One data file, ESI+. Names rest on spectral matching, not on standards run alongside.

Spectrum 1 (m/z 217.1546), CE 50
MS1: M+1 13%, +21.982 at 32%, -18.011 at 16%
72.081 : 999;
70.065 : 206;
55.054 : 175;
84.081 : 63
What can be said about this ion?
C10H21N2O3+; most likely C10H20N2O3 as [M+H]+. No structure assigned. Class: Carboxylic acids and derivatives. (p = 0.97). Eluted at 987 s.
Possible structures for C10H20N2O3 [M+H]+ (probability): Valylvaline, CC(C)C(N)C(=O)NC(C(=O)O)C(C)C 15% | none of these 85%
Annotated peaks: m/z 55.054 C4H7+ | m/z 70.065 C4H8N+ | m/z 72.081 C4H10N+ | m/z 84.081 C5H10N+

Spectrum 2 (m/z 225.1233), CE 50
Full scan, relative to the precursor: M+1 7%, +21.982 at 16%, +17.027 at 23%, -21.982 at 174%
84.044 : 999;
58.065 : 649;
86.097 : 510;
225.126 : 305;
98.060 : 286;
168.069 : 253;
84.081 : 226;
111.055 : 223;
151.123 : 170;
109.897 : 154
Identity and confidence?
The ion is C11H17N2O3+. (p = 0.99). Eluted at 987 s.
Annotated peaks: m/z 58.065 C3H8N+ | m/z 84.044 C4H6NO+ | m/z 84.081 C5H10N+ | m/z 86.097 C5H12N+ | m/z 98.060 C5H8NO+ | m/z 111.055 C5H7N2O+ | m/z 151.123 C9H15N2+ (C2H2O3 lost) | m/z 225.126 C11H17N2O3+ (precursor)

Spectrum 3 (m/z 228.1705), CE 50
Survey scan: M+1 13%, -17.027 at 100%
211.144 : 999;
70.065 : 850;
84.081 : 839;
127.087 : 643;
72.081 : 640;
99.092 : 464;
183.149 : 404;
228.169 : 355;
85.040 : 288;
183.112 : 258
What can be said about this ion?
The ion is C11H22N3O2+. (p = 0.97). Eluted at 987 s.
Annotated peaks: m/z 70.065 C4H8N+ | m/z 72.081 C4H10N+ | m/z 84.081 C5H10N+ | m/z 85.040 C3H5N2O+ | m/z 99.092 C5H11N2+ | m/z 127.087 C6H11N2O+ | m/z 183.112 C9H15N2O2+ (C2H7N lost) | m/z 183.149 C10H19N2O+ (CH3NO lost) | m/z 211.144 C11H19N2O2+ (NH3 lost) | m/z 228.169 C11H22N3O2+ (precursor)

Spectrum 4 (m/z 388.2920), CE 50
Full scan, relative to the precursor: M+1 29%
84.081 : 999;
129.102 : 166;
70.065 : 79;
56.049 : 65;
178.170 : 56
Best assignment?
C18H38N5O4+; most likely C18H37N5O4 as [M+H]+. No structure assigned. (p = 0.98). Eluted at 987 s.
Annotated peaks: m/z 56.049 C3H6N+ | m/z 70.065 C4H8N+ | m/z 84.081 C5H10N+ | m/z 129.102 C6H13N2O+

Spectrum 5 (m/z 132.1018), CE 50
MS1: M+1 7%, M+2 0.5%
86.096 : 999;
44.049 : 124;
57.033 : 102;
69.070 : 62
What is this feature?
[M+H]+ of C6H13NO2. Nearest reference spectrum Leucine, CC(C)CC(N)C(=O)O; the fit is partial, so an isomer is as likely. The spectrum does not separate it from Norleucine (CCCCC(N)C(=O)O). Eluted at 987 s.
Annotated peaks: m/z 44.049 C2H6N+ (C4H8O2 lost) | m/z 69.070 C5H9+ (CH5NO2 lost) | m/z 86.096 C5H12N+ (CH2O2 lost)

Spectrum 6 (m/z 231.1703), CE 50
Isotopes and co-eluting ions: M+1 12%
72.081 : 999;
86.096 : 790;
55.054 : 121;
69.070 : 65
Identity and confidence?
[M+H]+ of ValylIsoleucine (C11H22N2O3); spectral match. CCC(C)C(NC(=O)C(N)C(C)C)C(=O)O Stereochemistry is not determined. Compound class: Carboxylic acids and derivatives. Eluted at 987 s.
Annotated peaks: m/z 55.054 C4H7+ | m/z 72.081 C4H10N+ | m/z 86.096 C5H12N+

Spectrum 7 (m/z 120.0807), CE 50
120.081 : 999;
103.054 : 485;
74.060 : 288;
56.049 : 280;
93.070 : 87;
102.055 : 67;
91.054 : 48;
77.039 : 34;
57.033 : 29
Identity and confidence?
The ion is C8H10N+. May be an in-source fragment. (p = 1.00). Eluted at 988 s.
Annotated peaks: m/z 56.049 C3H6N+ (C5H4 lost) | m/z 77.039 C6H5+ (C2H5N lost) | m/z 91.054 C7H7+ (CH3N lost) | m/z 93.070 C7H9+ (HCN lost) | m/z 103.054 C8H7+ (NH3 lost) | m/z 120.081 C8H10N+ (precursor)

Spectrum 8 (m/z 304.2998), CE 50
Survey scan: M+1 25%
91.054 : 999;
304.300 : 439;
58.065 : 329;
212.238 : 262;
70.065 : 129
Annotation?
The ion is C21H38N+. Class: Benzene and substituted derivatives. (p = 1.00). Eluted at 988 s.
Annotated peaks: m/z 58.065 C3H8N+ | m/z 70.065 C4H8N+ | m/z 91.054 C7H7+ | m/z 212.238 C14H30N+ (C7H8 lost) | m/z 304.300 C21H38N+ (precursor)

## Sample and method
Organism: Escherichia coli
MS platform: Thermo Orbitrap Exploris 240
Dose: 4x MIC
Material: culture supernatant
Time: 2 h
Strain: clinical isolate
Project: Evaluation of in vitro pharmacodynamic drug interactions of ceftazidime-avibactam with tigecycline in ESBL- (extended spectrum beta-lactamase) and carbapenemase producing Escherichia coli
